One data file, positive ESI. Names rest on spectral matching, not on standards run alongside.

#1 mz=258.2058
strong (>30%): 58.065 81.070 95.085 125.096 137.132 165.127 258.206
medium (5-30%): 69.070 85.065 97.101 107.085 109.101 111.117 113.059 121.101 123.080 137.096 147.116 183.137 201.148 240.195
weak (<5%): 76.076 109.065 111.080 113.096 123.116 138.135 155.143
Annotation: The ion is C14H28NO3+. (p = 0.99). tR 3.8 min.
Fragment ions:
- 69.070 C5H9+
- 81.070 C6H9+
- 85.065 C5H9O+
- 95.085 C7H11+
- 97.101 C7H13+
- 107.085 C8H11+
- 109.065 C7H9O+
- 109.101 C8H13+
- 111.080 C7H11O+
- 111.117 C8H15+
- 113.059 C6H9O2+
- 113.096 C7H13O+
- 123.080 C8H11O+
- 125.096 C8H13O+
- 137.096 C9H13O+
- 137.132 C10H17+
- 147.116 C11H15+
- 155.143 C10H19O+
- 165.127 C11H17O+
- 183.137 C11H19O2+
- 201.148 C11H21O3+
- 240.195 C14H26NO2+
- 258.206 C14H28NO3+ precursor

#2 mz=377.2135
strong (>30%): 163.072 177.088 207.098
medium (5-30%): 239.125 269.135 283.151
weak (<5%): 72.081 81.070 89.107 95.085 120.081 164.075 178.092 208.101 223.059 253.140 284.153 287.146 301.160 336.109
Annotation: C14H28N6O6, [M+H]+, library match (level 2). SMILES C(O)N(COC)c1nc(N(COC)COC)nc(N(COC)COC)n1. tR 3.8 min.
Fragment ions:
- 81.070 C6H9+
- 95.085 C7H11+
- 163.072 C6H7N6+
- 177.088 C7H9N6+
- 207.098 C8H11N6O+
- 283.151 C11H19N6O3+
- 287.146 C10H19N6O4+
- 301.160 C11H21N6O4+

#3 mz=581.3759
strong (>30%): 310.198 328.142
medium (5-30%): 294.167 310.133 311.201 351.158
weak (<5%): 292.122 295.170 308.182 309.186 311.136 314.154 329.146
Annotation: Unassigned. tR 3.9 min.

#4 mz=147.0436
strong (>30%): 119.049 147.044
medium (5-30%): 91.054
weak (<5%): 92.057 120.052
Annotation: The ion is C9H7O2+. (p = 1.00). tR 3.9 min.
Fragment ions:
- 91.054 C7H7+
- 119.049 C8H7O+
- 147.044 C9H7O2+ precursor

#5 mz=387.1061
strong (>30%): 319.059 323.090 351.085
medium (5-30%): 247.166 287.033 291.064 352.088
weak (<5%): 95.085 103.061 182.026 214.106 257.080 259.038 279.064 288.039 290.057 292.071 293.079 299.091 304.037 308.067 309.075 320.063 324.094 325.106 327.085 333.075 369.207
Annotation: Likely formula C20H18O8 ([M+H]+, ion C20H19O8+). (p = 0.98). tR 3.9 min.
Fragment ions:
- 279.064 C17H11O4+
- 291.064 C18H11O4+
- 319.059 C19H11O5+
- 323.090 C19H15O5+
- 351.085 C20H15O6+
Candidates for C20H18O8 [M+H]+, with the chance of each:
- Diferulic acid, COc1cc(C=CC(=O)O)cc(-c2cc(C=CC(=O)O)cc(OC)c2O)c1O 13%
- DCA-CC, COc1cc(C2Oc3c(OC)cc(C=CC(=O)O)cc3C2C(=O)O)ccc1O 7%
- COc1cc(C=CC(=O)O)cc(-c2c(C=CC(=O)O)ccc(O)c2OC)c1O 5%
- COc1cc(C=C(C(=O)O)c2c(C=CC(=O)O)ccc(OC)c2O)ccc1O 3%
- not listed 72%

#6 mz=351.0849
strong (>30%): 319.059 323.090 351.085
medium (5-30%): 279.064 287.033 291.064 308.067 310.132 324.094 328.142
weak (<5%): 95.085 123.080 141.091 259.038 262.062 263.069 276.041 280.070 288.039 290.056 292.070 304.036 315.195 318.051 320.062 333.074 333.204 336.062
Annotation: The ion is C20H15O6+. (p = 0.95). tR 3.9 min.
Fragment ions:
- 263.069 C17H11O3+
- 279.064 C17H11O4+
- 291.064 C18H11O4+
- 308.067 C18H12O5+•
- 319.059 C19H11O5+
- 323.090 C19H15O5+
- 333.074 C20H13O5+
- 351.085 C20H15O6+ precursor

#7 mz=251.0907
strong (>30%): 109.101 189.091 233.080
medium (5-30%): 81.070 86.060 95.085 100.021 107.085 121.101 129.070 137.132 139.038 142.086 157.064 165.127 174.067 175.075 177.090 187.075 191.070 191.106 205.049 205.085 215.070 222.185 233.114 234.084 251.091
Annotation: The ion is C13H15O5+. (p = 1.00). tR 3.9 min.
Fragment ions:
- 81.070 C6H9+
- 95.085 C7H11+
- 107.085 C8H11+
- 129.070 C10H9+
- 139.038 C7H7O3+
- 157.064 C11H9O+
- 174.067 C11H10O2+•
- 175.075 C11H11O2+
- 177.090 C11H13O2+
- 187.075 C12H11O2+
- 189.091 C12H13O2+
- 191.070 C11H11O3+
- 205.049 C11H9O4+
- 205.085 C12H13O3+
- 215.070 C13H11O3+
- 233.080 C13H13O4+
- 251.091 C13H15O5+ precursor
Candidates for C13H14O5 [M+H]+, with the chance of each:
- Citrinin, CC1=C2C(=COC(C)C2C)C(=O)C(C(=O)O)=C1O 34%
- CC1=C2C(=COC(C)C2C)C(=O)C(C(=O)O)C1=O 10%
- not listed 56%

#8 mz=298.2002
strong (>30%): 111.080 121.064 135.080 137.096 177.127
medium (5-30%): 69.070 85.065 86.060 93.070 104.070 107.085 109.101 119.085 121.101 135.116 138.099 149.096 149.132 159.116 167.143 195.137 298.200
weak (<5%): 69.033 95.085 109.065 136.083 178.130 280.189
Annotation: The ion is C16H28NO4+. (p = 1.00). tR 3.9 min.
Fragment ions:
- 69.070 C5H9+
- 85.065 C5H9O+
- 86.060 C4H8NO+
- 93.070 C7H9+
- 104.070 C4H10NO2+
- 107.085 C8H11+
- 109.065 C7H9O+
- 109.101 C8H13+
- 111.080 C7H11O+
- 119.085 C9H11+
- 121.064 C8H9O+
- 135.080 C9H11O+
- 135.116 C10H15+
- 137.096 C9H13O+
- 149.096 C10H13O+
- 149.132 C11H17+
- 159.116 C12H15+
- 167.143 C11H19O+
- 177.127 C12H17O+
- 195.137 C12H19O2+
- 298.200 C16H28NO4+ precursor

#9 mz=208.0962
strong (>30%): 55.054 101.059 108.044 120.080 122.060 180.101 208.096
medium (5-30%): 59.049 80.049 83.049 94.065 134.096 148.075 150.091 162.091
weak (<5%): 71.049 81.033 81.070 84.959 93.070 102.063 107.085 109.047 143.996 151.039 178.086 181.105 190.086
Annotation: The ion is C11H14NO3+. (p = 0.99). tR 3.9 min.
Fragment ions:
- 55.054 C4H7+
- 59.049 C3H7O+
- 80.049 C5H6N+
- 83.049 C5H7O+
- 94.065 C6H8N+
- 101.059 C5H9O2+
- 108.044 C6H6NO+
- 120.080 C8H10N+
- 122.060 C7H8NO+
- 134.096 C9H12N+
- 148.075 C9H10NO+
- 150.091 C9H12NO+
- 162.091 C10H12NO+
- 180.101 C10H14NO2+
- 208.096 C11H14NO3+ precursor
Candidates, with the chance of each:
- 5-[2-formyl-5-(hydroxymethyl)pyrrol-1-yl]pentanoic acid, O=Cc1ccc(CO)n1CCCCC(=O)O as [M+H-H2O]+ (in silico) 6%
- CC(C)C1C(=O)OCc2ccc(C=O)n21 as [M+H]+ 6%
- CC(CC(=O)O)Cn1c(C=O)ccc1CO as [M+H-H2O]+ (in silico) 3%
- not listed 85%

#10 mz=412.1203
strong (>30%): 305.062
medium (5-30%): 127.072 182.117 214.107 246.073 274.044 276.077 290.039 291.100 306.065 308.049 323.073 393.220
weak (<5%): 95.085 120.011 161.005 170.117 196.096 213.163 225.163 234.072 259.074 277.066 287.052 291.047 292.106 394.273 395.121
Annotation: Unassigned. tR 3.9 min.

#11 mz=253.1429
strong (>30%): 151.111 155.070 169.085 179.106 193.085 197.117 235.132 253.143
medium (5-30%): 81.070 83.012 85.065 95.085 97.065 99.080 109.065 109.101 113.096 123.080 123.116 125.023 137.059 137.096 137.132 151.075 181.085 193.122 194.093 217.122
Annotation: Likely formula C14H20O4 ([M+H]+, ion C14H21O4+). (p = 0.91). tR 3.9 min.
Fragment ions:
- 81.070 C6H9+
- 83.012 C4H3O2+
- 85.065 C5H9O+
- 95.085 C7H11+
- 97.065 C6H9O+
- 99.080 C6H11O+
- 109.065 C7H9O+
- 109.101 C8H13+
- 113.096 C7H13O+
- 123.080 C8H11O+
- 125.023 C6H5O3+
- 137.059 C8H9O2+
- 137.096 C9H13O+
- 137.132 C10H17+
- 151.075 C9H11O2+
- 151.111 C10H15O+
- 155.070 C8H11O3+
- 169.085 C9H13O3+
- 179.106 C11H15O2+
- 181.085 C10H13O3+
- 193.085 C11H13O3+
- 193.122 C12H17O2+
- 194.093 C11H14O3+•
- 197.117 C11H17O3+
- 217.122 C14H17O2+
- 235.132 C14H19O3+
- 253.143 C14H21O4+ precursor

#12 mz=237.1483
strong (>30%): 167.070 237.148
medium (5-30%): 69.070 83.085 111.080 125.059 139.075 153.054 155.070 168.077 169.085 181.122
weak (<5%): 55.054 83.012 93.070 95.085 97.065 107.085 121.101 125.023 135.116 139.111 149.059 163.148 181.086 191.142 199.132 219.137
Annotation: The ion is C14H21O3+. Likely class: Pyrans. (p = 1.00). tR 4.0 min.
Fragment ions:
- 69.070 C5H9+
- 83.085 C6H11+
- 111.080 C7H11O+
- 125.059 C7H9O2+
- 139.075 C8H11O2+
- 149.059 C9H9O2+
- 153.054 C8H9O3+
- 155.070 C8H11O3+
- 167.070 C9H11O3+
- 169.085 C9H13O3+
- 181.122 C11H17O2+
- 237.148 C14H21O3+ precursor

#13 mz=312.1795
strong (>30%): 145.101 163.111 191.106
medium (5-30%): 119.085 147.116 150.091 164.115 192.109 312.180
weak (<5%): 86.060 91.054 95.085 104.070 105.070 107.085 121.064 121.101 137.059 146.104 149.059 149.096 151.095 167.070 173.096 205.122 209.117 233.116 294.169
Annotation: The ion is C16H26NO5+. (p = 0.99). tR 4.0 min.
Fragment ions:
- 86.060 C4H8NO+
- 119.085 C9H11+
- 145.101 C11H13+
- 147.116 C11H15+
- 150.091 C9H12NO+
- 163.111 C11H15O+
- 191.106 C12H15O2+
- 312.180 C16H26NO5+ precursor

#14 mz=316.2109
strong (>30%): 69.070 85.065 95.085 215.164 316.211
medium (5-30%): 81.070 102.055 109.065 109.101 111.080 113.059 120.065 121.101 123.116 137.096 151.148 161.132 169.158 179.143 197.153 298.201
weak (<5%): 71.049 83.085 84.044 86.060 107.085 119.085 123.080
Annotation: Likely formula C16H29NO5 ([M+H]+, ion C16H30NO5+). (p = 0.84). tR 4.0 min.
Fragment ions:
- 69.070 C5H9+
- 71.049 C4H7O+
- 81.070 C6H9+
- 83.085 C6H11+
- 84.044 C4H6NO+
- 85.065 C5H9O+
- 95.085 C7H11+
- 102.055 C4H8NO2+
- 109.065 C7H9O+
- 109.101 C8H13+
- 111.080 C7H11O+
- 113.059 C6H9O2+
- 119.085 C9H11+
- 120.065 C4H10NO3+
- 123.080 C8H11O+
- 137.096 C9H13O+
- 151.148 C11H19+
- 161.132 C12H17+
- 169.158 C11H21O+
- 179.143 C12H19O+
- 197.153 C12H21O2+
- 215.164 C12H23O3+
- 298.201 C16H28NO4+
- 316.211 C16H30NO5+ precursor

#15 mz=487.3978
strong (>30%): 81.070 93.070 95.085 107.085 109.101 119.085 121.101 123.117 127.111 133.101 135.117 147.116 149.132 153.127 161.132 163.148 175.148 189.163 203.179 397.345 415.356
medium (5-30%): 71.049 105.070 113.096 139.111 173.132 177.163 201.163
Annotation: Likely formula C28H54O6 ([M+H]+, ion C28H55O6+). Likely class: Prenol lipids. (p = 0.91). tR 4.0 min.
Fragment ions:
- 71.049 C4H7O+
- 81.070 C6H9+
- 93.070 C7H9+
- 95.085 C7H11+
- 105.070 C8H9+
- 107.085 C8H11+
- 109.101 C8H13+
- 113.096 C7H13O+
- 119.085 C9H11+
- 127.111 C8H15O+
- 133.101 C10H13+
- 135.117 C10H15+
- 139.111 C9H15O+
- 147.116 C11H15+
- 149.132 C11H17+
- 153.127 C10H17O+
- 161.132 C12H17+
- 163.148 C12H19+
- 173.132 C13H17+
- 175.148 C13H19+
- 177.163 C13H21+
- 189.163 C14H21+
- 201.163 C15H21+
- 203.179 C15H23+
- 397.345 C28H45O+
- 415.356 C28H47O2+

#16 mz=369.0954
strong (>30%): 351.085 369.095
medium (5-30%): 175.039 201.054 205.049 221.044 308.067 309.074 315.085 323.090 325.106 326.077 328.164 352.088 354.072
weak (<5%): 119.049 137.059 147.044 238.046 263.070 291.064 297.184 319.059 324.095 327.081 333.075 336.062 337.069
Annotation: The ion is C20H17O7+. (p = 1.00). tR 4.1 min.
Fragment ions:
- 119.049 C8H7O+
- 137.059 C8H9O2+
- 147.044 C9H7O2+
- 175.039 C10H7O3+
- 201.054 C12H9O3+
- 205.049 C11H9O4+
- 221.044 C11H9O5+
- 238.046 C11H10O6+•
- 263.070 C17H11O3+
- 291.064 C18H11O4+
- 308.067 C18H12O5+•
- 309.074 C18H13O5+
- 315.085 C17H15O6+
- 319.059 C19H11O5+
- 323.090 C19H15O5+
- 325.106 C19H17O5+
- 326.077 C18H14O6+•
- 333.075 C20H13O5+
- 337.069 C19H13O6+
- 351.085 C20H15O6+
- 354.072 C19H14O7+•
- 369.095 C20H17O7+ precursor

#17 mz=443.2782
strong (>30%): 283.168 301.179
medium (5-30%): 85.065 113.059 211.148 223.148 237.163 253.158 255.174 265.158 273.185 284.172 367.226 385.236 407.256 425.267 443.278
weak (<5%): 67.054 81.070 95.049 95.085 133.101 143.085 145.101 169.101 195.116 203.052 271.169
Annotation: The ion is C27H39O5+. Likely class: Steroids and steroid derivatives. (p = 1.00). tR 4.1 min.
Fragment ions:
- 81.070 C6H9+
- 85.065 C5H9O+
- 95.049 C6H7O+
- 95.085 C7H11+
- 113.059 C6H9O2+
- 133.101 C10H13+
- 143.085 C11H11+
- 145.101 C11H13+
- 169.101 C13H13+
- 195.116 C15H15+
- 211.148 C16H19+
- 223.148 C17H19+
- 237.163 C18H21+
- 253.158 C18H21O+
- 255.174 C18H23O+
- 265.158 C19H21O+
- 271.169 C18H23O2+
- 273.185 C18H25O2+
- 283.168 C19H23O2+
- 301.179 C19H25O3+
- 367.226 C24H31O3+
- 385.236 C24H33O4+
- 407.256 C27H35O3+
- 425.267 C27H37O4+
- 443.278 C27H39O5+ precursor

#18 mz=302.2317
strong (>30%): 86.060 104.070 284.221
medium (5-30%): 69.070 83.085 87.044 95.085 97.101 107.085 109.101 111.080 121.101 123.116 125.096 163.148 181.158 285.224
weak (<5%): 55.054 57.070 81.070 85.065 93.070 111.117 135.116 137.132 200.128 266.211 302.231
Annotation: Likely formula C16H31NO4 ([M+H]+, ion C16H32NO4+). Likely class: Carboxylic acids and derivatives. (p = 0.98). tR 4.1 min.
Fragment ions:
- 69.070 C5H9+
- 81.070 C6H9+
- 83.085 C6H11+
- 86.060 C4H8NO+
- 87.044 C4H7O2+
- 95.085 C7H11+
- 97.101 C7H13+
- 104.070 C4H10NO2+
- 107.085 C8H11+
- 109.101 C8H13+
- 111.080 C7H11O+
- 125.096 C8H13O+
- 163.148 C12H19+
- 181.158 C12H21O+
- 284.221 C16H30NO3+
- 302.231 C16H32NO4+ precursor

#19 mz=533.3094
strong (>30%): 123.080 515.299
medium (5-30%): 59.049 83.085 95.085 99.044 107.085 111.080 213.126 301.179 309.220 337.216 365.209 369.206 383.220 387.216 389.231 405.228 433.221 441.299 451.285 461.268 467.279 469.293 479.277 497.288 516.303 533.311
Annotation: The ion is C30H45O8+. (p = 1.00). tR 4.1 min.
Fragment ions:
- 59.049 C3H7O+
- 83.085 C6H11+
- 95.085 C7H11+
- 99.044 C5H7O2+
- 107.085 C8H11+
- 111.080 C7H11O+
- 123.080 C8H11O+
- 213.126 C15H17O+
- 301.179 C19H25O3+
- 309.220 C22H29O+
- 337.216 C23H29O2+
- 369.206 C23H29O4+
- 383.220 C24H31O4+
- 387.216 C23H31O5+
- 389.231 C23H33O5+
- 433.221 C24H33O7+
- 441.299 C28H41O4+
- 461.268 C30H37O4+
- 467.279 C29H39O5+
- 469.293 C29H41O5+
- 479.277 C30H39O5+
- 497.288 C30H41O6+
- 515.299 C30H43O7+
- 533.311 C30H45O8+ precursor

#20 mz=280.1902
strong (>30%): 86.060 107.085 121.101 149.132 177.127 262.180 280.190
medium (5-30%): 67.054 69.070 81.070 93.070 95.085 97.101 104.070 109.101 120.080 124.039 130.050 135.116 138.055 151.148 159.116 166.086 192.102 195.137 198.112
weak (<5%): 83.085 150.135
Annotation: The ion is C16H26NO3+. (p = 0.99). tR 4.1 min.
Fragment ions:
- 67.054 C5H7+
- 69.070 C5H9+
- 81.070 C6H9+
- 83.085 C6H11+
- 86.060 C4H8NO+
- 93.070 C7H9+
- 95.085 C7H11+
- 97.101 C7H13+
- 104.070 C4H10NO2+
- 107.085 C8H11+
- 109.101 C8H13+
- 120.080 C8H10N+
- 124.039 C6H6NO2+
- 130.050 C5H8NO3+
- 135.116 C10H15+
- 138.055 C7H8NO2+
- 149.132 C11H17+
- 151.148 C11H19+
- 159.116 C12H15+
- 166.086 C9H12NO2+
- 177.127 C12H17O+
- 192.102 C11H14NO2+
- 195.137 C12H19O2+
- 198.112 C10H16NO3+
- 262.180 C16H24NO2+
- 280.190 C16H26NO3+ precursor

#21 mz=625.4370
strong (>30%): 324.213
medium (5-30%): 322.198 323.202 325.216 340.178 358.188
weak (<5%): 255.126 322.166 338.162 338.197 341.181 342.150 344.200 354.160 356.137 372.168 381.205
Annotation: No annotation. tR 4.1 min.

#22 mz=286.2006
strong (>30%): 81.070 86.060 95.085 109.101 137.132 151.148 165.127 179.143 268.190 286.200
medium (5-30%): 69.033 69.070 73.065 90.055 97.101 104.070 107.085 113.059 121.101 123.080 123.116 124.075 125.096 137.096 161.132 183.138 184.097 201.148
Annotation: The ion is C15H28NO4+. (p = 1.00). tR 4.1 min.
Fragment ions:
- 69.033 C4H5O+
- 69.070 C5H9+
- 73.065 C4H9O+
- 81.070 C6H9+
- 86.060 C4H8NO+
- 90.055 C3H8NO2+
- 95.085 C7H11+
- 97.101 C7H13+
- 104.070 C4H10NO2+
- 107.085 C8H11+
- 109.101 C8H13+
- 113.059 C6H9O2+
- 123.080 C8H11O+
- 124.075 C7H10NO+
- 125.096 C8H13O+
- 137.096 C9H13O+
- 137.132 C10H17+
- 151.148 C11H19+
- 161.132 C12H17+
- 165.127 C11H17O+
- 179.143 C12H19O+
- 183.138 C11H19O2+
- 184.097 C9H14NO3+
- 201.148 C11H21O3+
- 268.190 C15H26NO3+
- 286.200 C15H28NO4+ precursor

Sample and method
Organism: Alternaria
Mass spectrometer: Q Exactive
Study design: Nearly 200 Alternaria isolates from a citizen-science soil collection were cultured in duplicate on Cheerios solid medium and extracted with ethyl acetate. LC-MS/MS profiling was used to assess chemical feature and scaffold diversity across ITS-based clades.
Material: fungal culture extract
Extract: ethyl acetate
Method: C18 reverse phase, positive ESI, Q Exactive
Time: 3 weeks
Study: Chemical and Genetic Fungal Diversity
